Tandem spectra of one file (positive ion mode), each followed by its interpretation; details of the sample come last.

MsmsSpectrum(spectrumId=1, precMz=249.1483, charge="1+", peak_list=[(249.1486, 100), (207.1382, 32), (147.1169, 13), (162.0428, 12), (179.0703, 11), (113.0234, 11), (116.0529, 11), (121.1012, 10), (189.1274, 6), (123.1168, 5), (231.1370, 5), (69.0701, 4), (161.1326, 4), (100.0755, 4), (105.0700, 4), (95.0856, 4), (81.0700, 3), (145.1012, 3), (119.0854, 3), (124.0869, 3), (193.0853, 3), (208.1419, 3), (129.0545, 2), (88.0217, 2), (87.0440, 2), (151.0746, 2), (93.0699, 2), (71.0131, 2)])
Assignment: Composition C15H21O3+; not identified further. RT = 3.5 min.
Peaks:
- m/z 69.0701 C5H9+ (loss of C10H12O3)
- m/z 71.0131 C3H3O2+ (loss of C12H18O)
- m/z 81.0700 C6H9+ (loss of C9H12O3)
- m/z 87.0440 C4H7O2+ (loss of C11H14O)
- m/z 93.0699 C7H9+ (loss of C8H12O3)
- m/z 95.0856 C7H11+ (loss of C8H10O3)
- m/z 105.0700 C8H9+ (loss of C7H12O3)
- m/z 113.0234 C5H5O3+ (loss of C10H16)
- m/z 119.0854 C9H11+ (loss of C6H10O3)
- m/z 121.1012 C9H13+ (loss of C6H8O3)
- m/z 123.1168 C9H15+ (loss of C6H6O3)
- m/z 129.0545 C6H9O3+ (loss of C9H12)
- m/z 145.1012 C11H13+ (loss of C4H8O3)
- m/z 147.1169 C11H15+ (loss of C4H6O3)
- m/z 151.0746 C9H11O2+ (loss of C6H10O)
- m/z 161.1326 C12H17+ (loss of C3H4O3)
- m/z 179.0703 C10H11O3+ (loss of C5H10)
- m/z 189.1274 C13H17O+ (loss of C2H4O2)
- m/z 193.0853 C11H13O3+ (loss of C4H8)
- m/z 207.1382 C13H19O2+ (loss of C2H2O)
- m/z 231.1370 C15H19O2+ (loss of H2O)
- m/z 249.1486 precursor

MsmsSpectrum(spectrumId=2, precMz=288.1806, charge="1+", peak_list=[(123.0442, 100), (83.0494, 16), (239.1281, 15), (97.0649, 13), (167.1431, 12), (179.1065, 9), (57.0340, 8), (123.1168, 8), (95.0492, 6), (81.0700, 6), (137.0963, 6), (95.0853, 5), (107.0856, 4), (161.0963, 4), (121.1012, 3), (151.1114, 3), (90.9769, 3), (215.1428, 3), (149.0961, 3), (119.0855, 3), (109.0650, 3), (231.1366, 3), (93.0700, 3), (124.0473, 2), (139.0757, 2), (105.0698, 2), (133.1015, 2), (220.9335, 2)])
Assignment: Ion C14H26NO5+, likely [M+NH4]+ of C14H22O5; structure open. RT = 3.4 min.
Peaks:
- m/z 57.0340 C3H5O+
- m/z 81.0700 C6H9+
- m/z 83.0494 C5H7O+
- m/z 95.0492 C6H7O+ (loss of C8H19NO4)
- m/z 95.0853 C7H11+ (loss of C7H15NO5)
- m/z 97.0649 C6H9O+ (loss of C8H17NO4)
- m/z 123.0442 C7H7O2+ (loss of C7H19NO3)
- m/z 123.1168 C9H15+ (loss of C5H11NO5)
- m/z 137.0963 C9H13O+ (loss of C5H13NO4)
- m/z 167.1431 C11H19O+ (loss of C3H7NO4)
- m/z 179.1065 C11H15O2+ (loss of C3H11NO3)
- m/z 239.1281 C13H19O4+ (loss of CH7NO)

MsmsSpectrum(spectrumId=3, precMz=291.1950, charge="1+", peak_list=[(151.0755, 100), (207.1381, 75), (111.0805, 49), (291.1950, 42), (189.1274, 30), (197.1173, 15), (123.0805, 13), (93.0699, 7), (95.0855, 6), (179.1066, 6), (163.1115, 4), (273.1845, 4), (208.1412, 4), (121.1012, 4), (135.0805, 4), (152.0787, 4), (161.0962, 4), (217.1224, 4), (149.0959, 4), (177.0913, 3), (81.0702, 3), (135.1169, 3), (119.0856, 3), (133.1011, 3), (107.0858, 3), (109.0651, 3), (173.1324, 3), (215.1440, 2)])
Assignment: Composition C18H27O3+; not identified further. RT = 3.4 min.
Peaks:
- m/z 93.0699 C7H9+ (loss of C11H18O3)
- m/z 95.0855 C7H11+ (loss of C11H16O3)
- m/z 111.0805 C7H11O+ (loss of C11H16O2)
- m/z 121.1012 C9H13+ (loss of C9H14O3)
- m/z 123.0805 C8H11O+ (loss of C10H16O2)
- m/z 151.0755 C9H11O2+ (loss of C9H16O)
- m/z 163.1115 C11H15O+ (loss of C7H12O2)
- m/z 179.1066 C11H15O2+ (loss of C7H12O)
- m/z 189.1274 C13H17O+ (loss of C5H10O2)
- m/z 197.1173 C11H17O3+ (loss of C7H10)
- m/z 207.1381 C13H19O2+ (loss of C5H8O)
- m/z 273.1845 C18H25O2+ (loss of H2O)
- m/z 291.1950 precursor

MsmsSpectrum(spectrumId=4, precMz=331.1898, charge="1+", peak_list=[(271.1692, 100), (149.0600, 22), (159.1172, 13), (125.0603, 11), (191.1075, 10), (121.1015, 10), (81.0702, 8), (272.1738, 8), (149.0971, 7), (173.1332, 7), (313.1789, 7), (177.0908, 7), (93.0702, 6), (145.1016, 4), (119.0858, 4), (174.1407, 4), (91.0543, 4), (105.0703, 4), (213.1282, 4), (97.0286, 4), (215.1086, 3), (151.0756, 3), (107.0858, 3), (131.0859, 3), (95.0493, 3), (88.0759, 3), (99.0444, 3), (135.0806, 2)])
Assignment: Composition C20H27O4+; not identified further. RT = 3.1 min.
Peaks:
- m/z 81.0702 C6H9+
- m/z 93.0702 C7H9+
- m/z 121.1015 C9H13+
- m/z 125.0603 C7H9O2+
- m/z 145.1016 C11H13+ (loss of C9H14O4)
- m/z 149.0600 C9H9O2+ (loss of C11H18O2)
- m/z 149.0971 C10H13O+ (loss of C10H14O3)
- m/z 159.1172 C12H15+ (loss of C8H12O4)
- m/z 173.1332 C13H17+ (loss of C7H10O4)
- m/z 177.0908 C11H13O2+ (loss of C9H14O2)
- m/z 191.1075 C12H15O2+ (loss of C8H12O2)
- m/z 271.1692 C18H23O2+ (loss of C2H4O2)
- m/z 313.1789 C20H25O3+ (loss of H2O)

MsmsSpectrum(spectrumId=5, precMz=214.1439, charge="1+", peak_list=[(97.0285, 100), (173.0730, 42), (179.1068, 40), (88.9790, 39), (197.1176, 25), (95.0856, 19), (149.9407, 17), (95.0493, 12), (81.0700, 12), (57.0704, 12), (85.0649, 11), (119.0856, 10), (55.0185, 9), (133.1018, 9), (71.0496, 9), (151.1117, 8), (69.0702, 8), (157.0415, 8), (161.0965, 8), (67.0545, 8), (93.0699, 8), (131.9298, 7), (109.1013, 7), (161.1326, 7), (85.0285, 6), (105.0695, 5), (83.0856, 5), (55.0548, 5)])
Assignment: Ion C11H20NO3+, likely [M+NH4]+ of C11H16O3; structure open. RT = 3.0 min.
Peaks:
- m/z 55.0185 C3H3O+ (loss of C8H17NO2)
- m/z 55.0548 C4H7+ (loss of C7H13NO3)
- m/z 57.0704 C4H9+ (loss of C7H11NO3)
- m/z 67.0545 C5H7+ (loss of C6H13NO3)
- m/z 69.0702 C5H9+ (loss of C6H11NO3)
- m/z 71.0496 C4H7O+ (loss of C7H13NO2)
- m/z 81.0700 C6H9+ (loss of C5H11NO3)
- m/z 83.0856 C6H11+ (loss of C5H9NO3)
- m/z 85.0285 C4H5O2+ (loss of C7H15NO)
- m/z 85.0649 C5H9O+ (loss of C6H11NO2)
- m/z 93.0699 C7H9+ (loss of C4H11NO3)
- m/z 95.0493 C6H7O+ (loss of C5H13NO2)
- m/z 95.0856 C7H11+ (loss of C4H9NO3)
- m/z 97.0285 C5H5O2+ (loss of C6H15NO)
- m/z 105.0695 C8H9+ (loss of C3H11NO3)
- m/z 109.1013 C8H13+ (loss of C3H7NO3)
- m/z 119.0856 C9H11+ (loss of C2H9NO3)
- m/z 133.1018 C10H13+ (loss of CH7NO3)
- m/z 151.1117 C10H15O+ (loss of CH5NO2)
- m/z 161.0965 C11H13O+ (loss of 2 H2O + NH3)
- m/z 179.1068 C11H15O2+ (loss of H2O + NH3)
- m/z 197.1176 C11H17O3+ (loss of NH3)

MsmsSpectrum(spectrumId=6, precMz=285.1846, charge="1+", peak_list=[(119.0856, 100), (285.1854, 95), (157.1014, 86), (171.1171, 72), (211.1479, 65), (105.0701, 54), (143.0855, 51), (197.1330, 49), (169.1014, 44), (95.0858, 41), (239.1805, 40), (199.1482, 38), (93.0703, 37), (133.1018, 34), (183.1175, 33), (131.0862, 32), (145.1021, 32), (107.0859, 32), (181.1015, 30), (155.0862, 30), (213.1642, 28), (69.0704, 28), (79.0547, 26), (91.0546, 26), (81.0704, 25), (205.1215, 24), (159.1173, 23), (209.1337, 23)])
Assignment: Composition C19H25O2+; not identified further. RT = 3.5 min.
Peaks:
- m/z 69.0704 C5H9+
- m/z 79.0547 C6H7+
- m/z 81.0704 C6H9+
- m/z 91.0546 C7H7+ (loss of C12H18O2)
- m/z 93.0703 C7H9+ (loss of C12H16O2)
- m/z 95.0858 C7H11+ (loss of C12H14O2)
- m/z 105.0701 C8H9+ (loss of C11H16O2)
- m/z 107.0859 C8H11+ (loss of C11H14O2)
- m/z 119.0856 C9H11+ (loss of C10H14O2)
- m/z 131.0862 C10H11+ (loss of C9H14O2)
- m/z 133.1018 C10H13+ (loss of C9H12O2)
- m/z 143.0855 C11H11+ (loss of C8H14O2)
- m/z 145.1021 C11H13+ (loss of C8H12O2)
- m/z 155.0862 C12H11+ (loss of C7H14O2)
- m/z 157.1014 C12H13+ (loss of C7H12O2)
- m/z 159.1173 C12H15+ (loss of C7H10O2)
- m/z 169.1014 C13H13+ (loss of C6H12O2)
- m/z 171.1171 C13H15+ (loss of C6H10O2)
- m/z 181.1015 C14H13+ (loss of C5H12O2)
- m/z 183.1175 C14H15+ (loss of C5H10O2)
- m/z 197.1330 C15H17+ (loss of C4H8O2)
- m/z 199.1482 C15H19+ (loss of C4H6O2)
- m/z 205.1215 C13H17O2+ (loss of C6H8)
- m/z 211.1479 C16H19+ (loss of C3H6O2)
- m/z 213.1642 C16H21+ (loss of C3H4O2)
- m/z 239.1805 C18H23+ (loss of CH2O2)
- m/z 285.1854 precursor

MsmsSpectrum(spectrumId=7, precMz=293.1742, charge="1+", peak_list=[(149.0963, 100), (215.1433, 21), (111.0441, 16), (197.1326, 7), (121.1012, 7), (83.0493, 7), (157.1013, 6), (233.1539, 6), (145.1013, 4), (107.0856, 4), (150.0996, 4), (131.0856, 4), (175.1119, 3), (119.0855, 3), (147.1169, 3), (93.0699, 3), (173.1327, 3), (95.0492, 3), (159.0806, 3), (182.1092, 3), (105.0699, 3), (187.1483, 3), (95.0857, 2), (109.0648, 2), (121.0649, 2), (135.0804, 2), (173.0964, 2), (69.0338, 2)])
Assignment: Composition C17H25O4+; not identified further. RT = 3.3 min.
Peaks:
- m/z 83.0493 C5H7O+
- m/z 107.0856 C8H11+ (loss of C9H14O4)
- m/z 111.0441 C6H7O2+ (loss of C11H18O2)
- m/z 121.1012 C9H13+ (loss of C8H12O4)
- m/z 145.1013 C11H13+ (loss of C6H12O4)
- m/z 149.0963 C10H13O+ (loss of C7H12O3)
- m/z 157.1013 C12H13+ (loss of C5H12O4)
- m/z 197.1326 C15H17+ (loss of C2H8O4)
- m/z 215.1433 C15H19O+ (loss of C2H6O3)
- m/z 233.1539 C15H21O2+ (loss of C2H4O2)

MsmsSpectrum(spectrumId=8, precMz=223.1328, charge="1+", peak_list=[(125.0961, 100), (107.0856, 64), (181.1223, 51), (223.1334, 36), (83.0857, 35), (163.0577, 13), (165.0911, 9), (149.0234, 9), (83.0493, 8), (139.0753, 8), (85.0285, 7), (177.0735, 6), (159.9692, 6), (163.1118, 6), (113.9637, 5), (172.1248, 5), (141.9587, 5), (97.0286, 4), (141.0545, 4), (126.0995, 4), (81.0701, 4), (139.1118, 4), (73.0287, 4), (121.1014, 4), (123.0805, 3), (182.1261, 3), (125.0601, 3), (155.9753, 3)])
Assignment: Composition C13H19O3+; not identified further. RT = 3.2 min.
Peaks:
- m/z 81.0701 C6H9+ (loss of C7H10O3)
- m/z 83.0493 C5H7O+ (loss of C8H12O2)
- m/z 83.0857 C6H11+ (loss of C7H8O3)
- m/z 85.0285 C4H5O2+ (loss of C9H14O)
- m/z 97.0286 C5H5O2+ (loss of C8H14O)
- m/z 107.0856 C8H11+ (loss of C5H8O3)
- m/z 125.0961 C8H13O+ (loss of C5H6O2)
- m/z 139.0753 C8H11O2+ (loss of C5H8O)
- m/z 141.0545 C7H9O3+ (loss of C6H10)
- m/z 163.1118 C11H15O+ (loss of C2H4O2)
- m/z 165.0911 C10H13O2+ (loss of C3H6O)
- m/z 181.1223 C11H17O2+ (loss of C2H2O)
- m/z 223.1334 precursor

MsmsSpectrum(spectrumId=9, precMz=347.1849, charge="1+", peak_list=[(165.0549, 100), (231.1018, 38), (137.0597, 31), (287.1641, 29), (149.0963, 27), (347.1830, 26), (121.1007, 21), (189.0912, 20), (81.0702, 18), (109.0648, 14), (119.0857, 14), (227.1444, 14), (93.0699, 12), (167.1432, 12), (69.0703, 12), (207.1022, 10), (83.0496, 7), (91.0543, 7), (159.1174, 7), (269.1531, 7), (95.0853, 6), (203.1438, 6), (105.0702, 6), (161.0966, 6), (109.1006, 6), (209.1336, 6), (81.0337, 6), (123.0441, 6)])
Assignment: Composition C20H27O5+; not identified further. RT = 3.3 min.
Candidates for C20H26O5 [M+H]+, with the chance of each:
- COC(=O)c1ccc2c(c1)CC1(O2)C(C)CCC(OC(C)=O)C1(C)C, p=0.05
- miliusate, CC(=O)OC1C=CC(=O)C2(CC(=O)OC2C=C(C)CCC=C(C)C)C1, p=0.05
- other, p=0.90
Peaks:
- m/z 69.0703 C5H9+
- m/z 81.0337 C5H5O+
- m/z 81.0702 C6H9+
- m/z 83.0496 C5H7O+
- m/z 91.0543 C7H7+
- m/z 93.0699 C7H9+
- m/z 95.0853 C7H11+
- m/z 105.0702 C8H9+
- m/z 109.0648 C7H9O+
- m/z 109.1006 C8H13+
- m/z 119.0857 C9H11+
- m/z 121.1007 C9H13+
- m/z 123.0441 C7H7O2+
- m/z 137.0597 C8H9O2+
- m/z 149.0963 C10H13O+ (loss of C10H14O4)
- m/z 159.1174 C12H15+ (loss of C8H12O5)
- m/z 161.0966 C11H13O+ (loss of C9H14O4)
- m/z 165.0549 C9H9O3+ (loss of C11H18O2)
- m/z 167.1432 C11H19O+ (loss of C9H8O4)
- m/z 189.0912 C12H13O2+ (loss of C8H14O3)
- m/z 203.1438 C14H19O+ (loss of C6H8O4)
- m/z 207.1022 C12H15O3+ (loss of C8H12O2)
- m/z 209.1336 C16H17+ (loss of C4H10O5)
- m/z 231.1018 C14H15O3+ (loss of C6H12O2)
- m/z 269.1531 C18H21O2+ (loss of C2H6O3)
- m/z 287.1641 C18H23O3+ (loss of C2H4O2)
- m/z 347.1830 precursor

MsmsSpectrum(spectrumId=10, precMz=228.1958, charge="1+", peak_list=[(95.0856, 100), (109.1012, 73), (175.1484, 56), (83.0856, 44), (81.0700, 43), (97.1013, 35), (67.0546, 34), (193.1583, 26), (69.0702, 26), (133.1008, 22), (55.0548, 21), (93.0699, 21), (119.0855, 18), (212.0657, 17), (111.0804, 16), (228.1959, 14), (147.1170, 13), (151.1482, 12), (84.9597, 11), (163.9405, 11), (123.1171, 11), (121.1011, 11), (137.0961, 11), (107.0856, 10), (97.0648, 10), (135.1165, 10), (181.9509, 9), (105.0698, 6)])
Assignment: Composition C13H26NO2+; not identified further. Class: Fatty Acyls. RT = 3.3 min.
Peaks:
- m/z 55.0548 C4H7+ (loss of C9H19NO2)
- m/z 67.0546 C5H7+ (loss of C8H19NO2)
- m/z 69.0702 C5H9+ (loss of C8H17NO2)
- m/z 81.0700 C6H9+ (loss of C7H17NO2)
- m/z 83.0856 C6H11+ (loss of C7H15NO2)
- m/z 93.0699 C7H9+ (loss of C6H17NO2)
- m/z 95.0856 C7H11+ (loss of C6H15NO2)
- m/z 97.0648 C6H9O+ (loss of C7H17NO)
- m/z 97.1013 C7H13+ (loss of C6H13NO2)
- m/z 105.0698 C8H9+ (loss of C5H17NO2)
- m/z 107.0856 C8H11+ (loss of C5H15NO2)
- m/z 109.1012 C8H13+ (loss of C5H13NO2)
- m/z 111.0804 C7H11O+ (loss of C6H15NO)
- m/z 119.0855 C9H11+ (loss of C4H15NO2)
- m/z 121.1011 C9H13+ (loss of C4H13NO2)
- m/z 123.1171 C9H15+ (loss of C4H11NO2)
- m/z 133.1008 C10H13+ (loss of C3H13NO2)
- m/z 135.1165 C10H15+ (loss of C3H11NO2)
- m/z 147.1170 C11H15+ (loss of C2H11NO2)
- m/z 151.1482 C11H19+ (loss of C2H7NO2)
- m/z 175.1484 C13H19+ (loss of 2 H2O + NH3)
- m/z 193.1583 C13H21O+ (loss of H2O + NH3)
- m/z 228.1959 precursor

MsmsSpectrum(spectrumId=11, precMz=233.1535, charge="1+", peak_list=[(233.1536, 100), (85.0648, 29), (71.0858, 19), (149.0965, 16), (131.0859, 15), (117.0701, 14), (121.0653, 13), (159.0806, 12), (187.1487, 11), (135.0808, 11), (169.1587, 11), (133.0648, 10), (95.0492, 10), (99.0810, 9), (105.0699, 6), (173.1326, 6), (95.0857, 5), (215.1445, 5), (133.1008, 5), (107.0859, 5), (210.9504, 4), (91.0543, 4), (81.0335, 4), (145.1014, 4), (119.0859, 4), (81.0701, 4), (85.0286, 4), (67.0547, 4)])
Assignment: Composition C15H21O2+; not identified further. RT = 3.3 min.
Peaks:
- m/z 67.0547 C5H7+ (loss of C10H14O2)
- m/z 71.0858 C5H11+ (loss of C10H10O2)
- m/z 81.0335 C5H5O+ (loss of C10H16O)
- m/z 81.0701 C6H9+ (loss of C9H12O2)
- m/z 85.0286 C4H5O2+ (loss of C11H16)
- m/z 85.0648 C5H9O+ (loss of C10H12O)
- m/z 91.0543 C7H7+ (loss of C8H14O2)
- m/z 95.0492 C6H7O+ (loss of C9H14O)
- m/z 95.0857 C7H11+ (loss of C8H10O2)
- m/z 99.0810 C6H11O+ (loss of C9H10O)
- m/z 105.0699 C8H9+ (loss of C7H12O2)
- m/z 107.0859 C8H11+ (loss of C7H10O2)
- m/z 117.0701 C9H9+ (loss of C6H12O2)
- m/z 119.0859 C9H11+ (loss of C6H10O2)
- m/z 121.0653 C8H9O+ (loss of C7H12O)
- m/z 131.0859 C10H11+ (loss of C5H10O2)
- m/z 133.0648 C9H9O+ (loss of C6H12O)
- m/z 133.1008 C10H13+ (loss of C5H8O2)
- m/z 135.0808 C9H11O+ (loss of C6H10O)
- m/z 145.1014 C11H13+ (loss of C4H8O2)
- m/z 149.0965 C10H13O+ (loss of C5H8O)
- m/z 159.0806 C11H11O+ (loss of C4H10O)
- m/z 173.1326 C13H17+ (loss of C2H4O2)
- m/z 187.1487 C14H19+ (loss of CH2O2)
- m/z 233.1536 precursor

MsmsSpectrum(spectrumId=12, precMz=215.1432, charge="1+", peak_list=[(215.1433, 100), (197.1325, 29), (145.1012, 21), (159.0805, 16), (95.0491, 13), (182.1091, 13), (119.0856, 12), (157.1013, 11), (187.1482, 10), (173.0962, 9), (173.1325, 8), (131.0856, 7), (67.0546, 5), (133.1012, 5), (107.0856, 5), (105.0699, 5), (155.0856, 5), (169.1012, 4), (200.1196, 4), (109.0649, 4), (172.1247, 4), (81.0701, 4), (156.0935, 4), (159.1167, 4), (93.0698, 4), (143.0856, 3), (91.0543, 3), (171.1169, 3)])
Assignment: Composition C15H19O+; not identified further. Class: Prenol lipids. RT = 3.3 min.
Peaks:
- m/z 67.0546 C5H7+ (loss of C10H12O)
- m/z 81.0701 C6H9+ (loss of C9H10O)
- m/z 91.0543 C7H7+ (loss of C8H12O)
- m/z 93.0698 C7H9+ (loss of C8H10O)
- m/z 95.0491 C6H7O+ (loss of C9H12)
- m/z 105.0699 C8H9+ (loss of C7H10O)
- m/z 107.0856 C8H11+ (loss of C7H8O)
- m/z 109.0649 C7H9O+ (loss of C8H10)
- m/z 119.0856 C9H11+ (loss of C6H8O)
- m/z 131.0856 C10H11+ (loss of C5H8O)
- m/z 133.1012 C10H13+ (loss of C5H6O)
- m/z 143.0856 C11H11+ (loss of C4H8O)
- m/z 145.1012 C11H13+ (loss of C4H6O)
- m/z 155.0856 C12H11+ (loss of C3H8O)
- m/z 156.0935 C12H12+•
- m/z 157.1013 C12H13+ (loss of C3H6O)
- m/z 159.0805 C11H11O+ (loss of C4H8)
- m/z 159.1167 C12H15+ (loss of C3H4O)
- m/z 169.1012 C13H13+ (loss of C2H6O)
- m/z 171.1169 C13H15+ (loss of C2H4O)
- m/z 172.1247 C13H16+•
- m/z 173.0962 C12H13O+ (loss of C3H6)
- m/z 173.1325 C13H17+ (loss of C2H2O)
- m/z 182.1091 C14H14+•
- m/z 187.1482 C14H19+ (loss of CO)
- m/z 197.1325 C15H17+ (loss of H2O)
- m/z 200.1196 C14H16O+•
- m/z 215.1433 precursor

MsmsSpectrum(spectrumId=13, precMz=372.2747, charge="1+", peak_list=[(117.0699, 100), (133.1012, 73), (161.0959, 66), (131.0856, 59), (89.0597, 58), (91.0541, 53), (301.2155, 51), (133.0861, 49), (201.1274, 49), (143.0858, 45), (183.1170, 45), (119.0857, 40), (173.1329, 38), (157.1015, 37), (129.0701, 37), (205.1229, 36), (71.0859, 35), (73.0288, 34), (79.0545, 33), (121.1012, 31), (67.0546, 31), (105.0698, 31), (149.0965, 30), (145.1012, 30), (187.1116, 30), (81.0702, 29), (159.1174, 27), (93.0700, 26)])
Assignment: Ion C20H38NO5+, likely [M+NH4]+ of C20H34O5; structure open. Class: Fatty Acyls. RT = 3.3 min.
Candidates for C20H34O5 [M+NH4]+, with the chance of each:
- 13,14-dihydro-15-keto-PGF2alpha (LMFA03010027), CCCCCC(=O)CCC1C(O)CC(O)C1CC=CCCCC(=O)O, p=0.35
- other, p=0.65
Peaks:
- m/z 67.0546 C5H7+
- m/z 71.0859 C5H11+
- m/z 73.0288 C3H5O2+
- m/z 79.0545 C6H7+
- m/z 81.0702 C6H9+
- m/z 91.0541 C7H7+
- m/z 93.0700 C7H9+
- m/z 105.0698 C8H9+
- m/z 117.0699 C9H9+
- m/z 119.0857 C9H11+
- m/z 121.1012 C9H13+
- m/z 129.0701 C10H9+
- m/z 131.0856 C10H11+
- m/z 133.1012 C10H13+
- m/z 143.0858 C11H11+
- m/z 145.1012 C11H13+
- m/z 149.0965 C10H13O+
- m/z 157.1015 C12H13+
- m/z 159.1174 C12H15+
- m/z 161.0959 C11H13O+
- m/z 173.1329 C13H17+ (loss of C7H21NO5)
- m/z 183.1170 C14H15+ (loss of C6H23NO5)
- m/z 187.1116 C13H15O+ (loss of C7H23NO4)
- m/z 201.1274 C14H17O+ (loss of C6H21NO4)
- m/z 301.2155 C20H29O2+ (loss of H9NO3)

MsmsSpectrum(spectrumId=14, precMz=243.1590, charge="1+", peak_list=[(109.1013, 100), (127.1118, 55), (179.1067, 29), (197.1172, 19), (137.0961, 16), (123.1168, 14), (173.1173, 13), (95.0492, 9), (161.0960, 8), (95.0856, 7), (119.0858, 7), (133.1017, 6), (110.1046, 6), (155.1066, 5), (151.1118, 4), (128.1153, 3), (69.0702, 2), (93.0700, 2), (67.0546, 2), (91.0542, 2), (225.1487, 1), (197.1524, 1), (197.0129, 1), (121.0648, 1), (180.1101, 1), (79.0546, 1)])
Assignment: Ion C13H23O4+, likely [M+H]+ of C13H22O4; structure open. RT = 3.1 min.
Candidates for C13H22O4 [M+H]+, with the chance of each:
- CCOC(=O)CC12OC(CCC1C)C(C)(C)O2, p=0.05
- ethyl 3-methyl-2-(6-oxoheptyl)oxirane-2-carboxylate, CCOC(=O)C1(CCCCCC(C)=O)OC1C, p=0.03
- other, p=0.92
Peaks:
- m/z 95.0492 C6H7O+ (loss of C7H16O3)
- m/z 95.0856 C7H11+ (loss of C6H12O4)
- m/z 109.1013 C8H13+ (loss of C5H10O4)
- m/z 119.0858 C9H11+ (loss of C4H12O4)
- m/z 123.1168 C9H15+ (loss of C4H8O4)
- m/z 127.1118 C8H15O+ (loss of C5H8O3)
- m/z 133.1017 C10H13+ (loss of C3H10O4)
- m/z 137.0961 C9H13O+ (loss of C4H10O3)
- m/z 155.1066 C9H15O2+ (loss of C4H8O2)
- m/z 161.0960 C11H13O+ (loss of C2H10O3)
- m/z 173.1173 C9H17O3+ (loss of C4H6O)
- m/z 179.1067 C11H15O2+ (loss of C2H8O2)
- m/z 197.1172 C11H17O3+ (loss of C2H6O)

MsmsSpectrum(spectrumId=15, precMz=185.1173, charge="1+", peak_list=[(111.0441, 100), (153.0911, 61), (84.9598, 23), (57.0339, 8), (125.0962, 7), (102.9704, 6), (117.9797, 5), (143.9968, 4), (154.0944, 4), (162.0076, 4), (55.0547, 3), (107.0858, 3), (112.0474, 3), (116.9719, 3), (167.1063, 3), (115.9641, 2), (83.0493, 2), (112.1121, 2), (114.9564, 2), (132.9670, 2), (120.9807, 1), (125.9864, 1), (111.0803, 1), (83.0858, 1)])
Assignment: Ion C10H17O3+, likely [M+H]+ of C10H16O3; structure open. RT = 3.2 min.
Peaks:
- m/z 57.0339 C3H5O+ (loss of C7H12O2)
- m/z 111.0441 C6H7O2+ (loss of C4H10O)
- m/z 125.0962 C8H13O+ (loss of C2H4O2)
- m/z 153.0911 C9H13O2+ (loss of CH4O)

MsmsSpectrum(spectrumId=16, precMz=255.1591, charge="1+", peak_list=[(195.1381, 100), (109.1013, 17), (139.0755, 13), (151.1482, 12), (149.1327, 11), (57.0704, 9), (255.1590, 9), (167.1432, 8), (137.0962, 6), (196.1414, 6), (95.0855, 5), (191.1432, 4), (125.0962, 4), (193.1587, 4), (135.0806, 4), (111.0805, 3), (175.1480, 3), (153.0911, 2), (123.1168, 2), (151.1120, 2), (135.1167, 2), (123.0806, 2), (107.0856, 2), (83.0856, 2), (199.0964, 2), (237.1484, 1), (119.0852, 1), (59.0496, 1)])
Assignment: Composition C14H23O4+; not identified further. RT = 3.4 min.
Peaks:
- m/z 57.0704 C4H9+ (loss of C10H14O4)
- m/z 95.0855 C7H11+ (loss of C7H12O4)
- m/z 109.1013 C8H13+ (loss of C6H10O4)
- m/z 137.0962 C9H13O+ (loss of C5H10O3)
- m/z 139.0755 C8H11O2+ (loss of C6H12O2)
- m/z 149.1327 C11H17+ (loss of C3H6O4)
- m/z 151.1482 C11H19+ (loss of C3H4O4)
- m/z 167.1432 C11H19O+ (loss of C3H4O3)
- m/z 195.1381 C12H19O2+ (loss of C2H4O2)
- m/z 255.1590 precursor

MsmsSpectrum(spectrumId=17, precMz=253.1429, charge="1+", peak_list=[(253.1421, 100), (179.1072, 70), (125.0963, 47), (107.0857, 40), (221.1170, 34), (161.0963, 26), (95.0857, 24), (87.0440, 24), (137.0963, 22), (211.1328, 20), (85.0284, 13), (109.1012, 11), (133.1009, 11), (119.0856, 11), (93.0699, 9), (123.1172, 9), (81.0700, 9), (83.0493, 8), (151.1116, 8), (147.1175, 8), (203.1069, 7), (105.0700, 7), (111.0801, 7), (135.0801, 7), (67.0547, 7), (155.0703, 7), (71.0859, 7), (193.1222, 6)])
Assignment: Composition C14H21O4+; not identified further. RT = 3.1 min.
Peaks:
- m/z 67.0547 C5H7+ (loss of C9H14O4)
- m/z 71.0859 C5H11+ (loss of C9H10O4)
- m/z 81.0700 C6H9+ (loss of C8H12O4)
- m/z 83.0493 C5H7O+ (loss of C9H14O3)
- m/z 85.0284 C4H5O2+ (loss of C10H16O2)
- m/z 87.0440 C4H7O2+ (loss of C10H14O2)
- m/z 93.0699 C7H9+ (loss of C7H12O4)
- m/z 95.0857 C7H11+ (loss of C7H10O4)
- m/z 105.0700 C8H9+ (loss of C6H12O4)
- m/z 107.0857 C8H11+ (loss of C6H10O4)
- m/z 109.1012 C8H13+ (loss of C6H8O4)
- m/z 111.0801 C7H11O+ (loss of C7H10O3)
- m/z 119.0856 C9H11+ (loss of C5H10O4)
- m/z 123.1172 C9H15+ (loss of C5H6O4)
- m/z 125.0963 C8H13O+ (loss of C6H8O3)
- m/z 133.1009 C10H13+ (loss of C4H8O4)
- m/z 135.0801 C9H11O+ (loss of C5H10O3)
- m/z 137.0963 C9H13O+ (loss of C5H8O3)
- m/z 147.1175 C11H15+ (loss of C3H6O4)
- m/z 151.1116 C10H15O+ (loss of C4H6O3)
- m/z 155.0703 C8H11O3+ (loss of C6H10O)
- m/z 161.0963 C11H13O+ (loss of C3H8O3)
- m/z 179.1072 C11H15O2+ (loss of C3H6O2)
- m/z 193.1222 C12H17O2+ (loss of C2H4O2)
- m/z 203.1069 C13H15O2+ (loss of CH6O2)
- m/z 211.1328 C12H19O3+ (loss of C2H2O)
- m/z 221.1170 C13H17O3+ (loss of CH4O)
- m/z 253.1421 precursor

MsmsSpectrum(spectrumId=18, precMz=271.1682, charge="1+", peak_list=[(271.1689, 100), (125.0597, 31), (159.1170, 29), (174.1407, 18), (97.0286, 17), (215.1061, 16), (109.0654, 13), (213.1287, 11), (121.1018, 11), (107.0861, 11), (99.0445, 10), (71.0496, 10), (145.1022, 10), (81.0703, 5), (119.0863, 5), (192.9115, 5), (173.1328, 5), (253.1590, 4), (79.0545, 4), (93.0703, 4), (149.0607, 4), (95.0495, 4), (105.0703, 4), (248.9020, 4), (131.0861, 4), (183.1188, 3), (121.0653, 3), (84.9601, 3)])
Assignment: Composition C18H23O2+; not identified further. RT = 3.1 min.
Peaks:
- m/z 71.0496 C4H7O+
- m/z 79.0545 C6H7+ (loss of C12H16O2)
- m/z 81.0703 C6H9+ (loss of C12H14O2)
- m/z 93.0703 C7H9+ (loss of C11H14O2)
- m/z 95.0495 C6H7O+ (loss of C12H16O)
- m/z 97.0286 C5H5O2+ (loss of C13H18)
- m/z 99.0445 C5H7O2+ (loss of C13H16)
- m/z 105.0703 C8H9+ (loss of C10H14O2)
- m/z 107.0861 C8H11+ (loss of C10H12O2)
- m/z 109.0654 C7H9O+ (loss of C11H14O)
- m/z 119.0863 C9H11+ (loss of C9H12O2)
- m/z 121.0653 C8H9O+ (loss of C10H14O)
- m/z 121.1018 C9H13+ (loss of C9H10O2)
- m/z 125.0597 C7H9O2+ (loss of C11H14)
- m/z 131.0861 C10H11+ (loss of C8H12O2)
- m/z 145.1022 C11H13+ (loss of C7H10O2)
- m/z 149.0607 C9H9O2+ (loss of C9H14)
- m/z 159.1170 C12H15+ (loss of C6H8O2)
- m/z 173.1328 C13H17+ (loss of C5H6O2)
- m/z 174.1407 C13H18+•
- m/z 215.1061 C14H15O2+ (loss of C4H8)
- m/z 253.1590 C18H21O+ (loss of H2O)
- m/z 271.1689 precursor

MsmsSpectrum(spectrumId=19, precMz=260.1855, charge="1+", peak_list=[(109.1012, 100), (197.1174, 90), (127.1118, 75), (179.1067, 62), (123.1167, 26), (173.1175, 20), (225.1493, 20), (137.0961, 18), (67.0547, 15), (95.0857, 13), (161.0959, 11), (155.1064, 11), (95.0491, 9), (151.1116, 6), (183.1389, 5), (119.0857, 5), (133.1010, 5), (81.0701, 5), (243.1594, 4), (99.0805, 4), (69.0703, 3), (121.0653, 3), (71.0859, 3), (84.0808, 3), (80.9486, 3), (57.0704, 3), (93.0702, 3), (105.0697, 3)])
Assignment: Composition C13H26NO4+; not identified further. RT = 3.1 min.
Peaks:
- m/z 67.0547 C5H7+ (loss of C8H19NO4)
- m/z 81.0701 C6H9+ (loss of C7H17NO4)
- m/z 95.0491 C6H7O+ (loss of C7H19NO3)
- m/z 95.0857 C7H11+ (loss of C6H15NO4)
- m/z 99.0805 C6H11O+ (loss of C7H15NO3)
- m/z 109.1012 C8H13+ (loss of C5H13NO4)
- m/z 119.0857 C9H11+ (loss of C4H15NO4)
- m/z 123.1167 C9H15+ (loss of C4H11NO4)
- m/z 127.1118 C8H15O+ (loss of C5H11NO3)
- m/z 133.1010 C10H13+ (loss of C3H13NO4)
- m/z 137.0961 C9H13O+ (loss of C4H13NO3)
- m/z 151.1116 C10H15O+ (loss of C3H11NO3)
- m/z 155.1064 C9H15O2+ (loss of C4H11NO2)
- m/z 161.0959 C11H13O+ (loss of C2H13NO3)
- m/z 173.1175 C9H17O3+ (loss of C4H9NO)
- m/z 179.1067 C11H15O2+ (loss of C2H11NO2)
- m/z 183.1389 C11H19O2+ (loss of C2H7NO2)
- m/z 197.1174 C11H17O3+ (loss of C2H9NO)
- m/z 225.1493 C13H21O3+ (loss of H2O + NH3)
- m/z 243.1594 C13H23O4+ (loss of NH3)

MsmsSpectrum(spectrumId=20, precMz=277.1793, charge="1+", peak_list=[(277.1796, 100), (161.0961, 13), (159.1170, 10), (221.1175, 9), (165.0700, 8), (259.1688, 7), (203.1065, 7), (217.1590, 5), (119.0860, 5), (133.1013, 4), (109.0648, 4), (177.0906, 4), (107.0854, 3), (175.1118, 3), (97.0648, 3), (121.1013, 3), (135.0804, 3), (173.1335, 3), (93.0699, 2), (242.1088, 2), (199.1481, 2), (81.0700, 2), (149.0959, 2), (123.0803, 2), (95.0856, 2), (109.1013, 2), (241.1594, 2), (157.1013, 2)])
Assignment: Composition C17H25O3+; not identified further. RT = 3.2 min.
Peaks:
- m/z 81.0700 C6H9+ (loss of C11H16O3)
- m/z 93.0699 C7H9+ (loss of C10H16O3)
- m/z 95.0856 C7H11+ (loss of C10H14O3)
- m/z 97.0648 C6H9O+ (loss of C11H16O2)
- m/z 107.0854 C8H11+ (loss of C9H14O3)
- m/z 109.0648 C7H9O+ (loss of C10H16O2)
- m/z 109.1013 C8H13+ (loss of C9H12O3)
- m/z 119.0860 C9H11+ (loss of C8H14O3)
- m/z 121.1013 C9H13+ (loss of C8H12O3)
- m/z 123.0803 C8H11O+ (loss of C9H14O2)
- m/z 133.1013 C10H13+ (loss of C7H12O3)
- m/z 135.0804 C9H11O+ (loss of C8H14O2)
- m/z 149.0959 C10H13O+ (loss of C7H12O2)
- m/z 157.1013 C12H13+ (loss of C5H12O3)
- m/z 159.1170 C12H15+ (loss of C5H10O3)
- m/z 161.0961 C11H13O+ (loss of C6H12O2)
- m/z 173.1335 C13H17+ (loss of C4H8O3)
- m/z 175.1118 C12H15O+ (loss of C5H10O2)
- m/z 177.0906 C11H13O2+ (loss of C6H12O)
- m/z 199.1481 C15H19+ (loss of C2H6O3)
- m/z 203.1065 C13H15O2+ (loss of C4H10O)
- m/z 217.1590 C15H21O+ (loss of C2H4O2)
- m/z 221.1175 C13H17O3+ (loss of C4H8)
- m/z 241.1594 C17H21O+ (loss of 2 H2O)
- m/z 259.1688 C17H23O2+ (loss of H2O)
- m/z 277.1796 precursor

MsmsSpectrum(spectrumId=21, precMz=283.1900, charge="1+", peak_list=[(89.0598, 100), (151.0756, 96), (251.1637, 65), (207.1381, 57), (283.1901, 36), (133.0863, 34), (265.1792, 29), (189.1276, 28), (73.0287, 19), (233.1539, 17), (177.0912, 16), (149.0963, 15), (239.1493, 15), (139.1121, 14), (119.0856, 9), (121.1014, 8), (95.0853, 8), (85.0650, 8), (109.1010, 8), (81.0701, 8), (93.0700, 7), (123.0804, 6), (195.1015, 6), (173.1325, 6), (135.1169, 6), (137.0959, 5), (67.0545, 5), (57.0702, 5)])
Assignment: Composition C16H27O4+; not identified further. RT = 3.1 min.
Peaks:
- m/z 57.0702 C4H9+
- m/z 67.0545 C5H7+
- m/z 73.0287 C3H5O2+
- m/z 81.0701 C6H9+
- m/z 85.0650 C5H9O+ (loss of C11H18O3)
- m/z 93.0700 C7H9+ (loss of C9H18O4)
- m/z 95.0853 C7H11+ (loss of C9H16O4)
- m/z 109.1010 C8H13+ (loss of C8H14O4)
- m/z 119.0856 C9H11+ (loss of C7H16O4)
- m/z 121.1014 C9H13+ (loss of C7H14O4)
- m/z 123.0804 C8H11O+ (loss of C8H16O3)
- m/z 135.1169 C10H15+ (loss of C6H12O4)
- m/z 137.0959 C9H13O+ (loss of C7H14O3)
- m/z 139.1121 C9H15O+ (loss of C7H12O3)
- m/z 149.0963 C10H13O+ (loss of C6H14O3)
- m/z 151.0756 C9H11O2+ (loss of C7H16O2)
- m/z 173.1325 C13H17+ (loss of C3H10O4)
- m/z 189.1276 C13H17O+ (loss of C3H10O3)
- m/z 195.1015 C11H15O3+ (loss of C5H12O)
- m/z 207.1381 C13H19O2+ (loss of C3H8O2)
- m/z 233.1539 C15H21O2+ (loss of CH6O2)
- m/z 251.1637 C15H23O3+ (loss of CH4O)
- m/z 265.1792 C16H25O3+ (loss of H2O)
- m/z 283.1901 precursor

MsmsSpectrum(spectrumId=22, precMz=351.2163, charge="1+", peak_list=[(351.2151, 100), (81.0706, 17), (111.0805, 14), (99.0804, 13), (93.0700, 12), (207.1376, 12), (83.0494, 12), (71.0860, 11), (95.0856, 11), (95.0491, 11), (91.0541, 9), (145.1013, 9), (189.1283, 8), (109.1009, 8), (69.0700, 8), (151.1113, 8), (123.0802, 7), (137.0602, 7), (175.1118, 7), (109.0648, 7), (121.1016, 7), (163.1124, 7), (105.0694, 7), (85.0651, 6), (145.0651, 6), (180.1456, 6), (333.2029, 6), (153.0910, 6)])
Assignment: Composition C20H31O5+; not identified further. RT = 3.2 min.
Peaks:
- m/z 69.0700 C5H9+
- m/z 71.0860 C5H11+
- m/z 81.0706 C6H9+
- m/z 83.0494 C5H7O+
- m/z 85.0651 C5H9O+
- m/z 91.0541 C7H7+
- m/z 93.0700 C7H9+
- m/z 95.0491 C6H7O+
- m/z 95.0856 C7H11+
- m/z 99.0804 C6H11O+
- m/z 105.0694 C8H9+
- m/z 109.0648 C7H9O+
- m/z 109.1009 C8H13+
- m/z 111.0805 C7H11O+
- m/z 121.1016 C9H13+
- m/z 123.0802 C8H11O+
- m/z 137.0602 C8H9O2+
- m/z 145.0651 C10H9O+
- m/z 145.1013 C11H13+
- m/z 151.1113 C10H15O+
- m/z 153.0910 C9H13O2+ (loss of C11H18O3)
- m/z 163.1124 C11H15O+ (loss of C9H16O4)
- m/z 175.1118 C12H15O+ (loss of C8H16O4)
- m/z 189.1283 C13H17O+ (loss of C7H14O4)
- m/z 207.1376 C13H19O2+ (loss of C7H12O3)
- m/z 351.2151 precursor

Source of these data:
Source given for the study: environmental samples
Instrument: Q Exactive
Preparation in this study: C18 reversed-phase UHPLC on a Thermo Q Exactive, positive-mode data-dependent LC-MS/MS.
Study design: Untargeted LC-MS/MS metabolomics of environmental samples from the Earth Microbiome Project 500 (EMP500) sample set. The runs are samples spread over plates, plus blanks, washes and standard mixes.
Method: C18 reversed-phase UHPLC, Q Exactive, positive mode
Study: EMP 500 Metabolomics
Tags: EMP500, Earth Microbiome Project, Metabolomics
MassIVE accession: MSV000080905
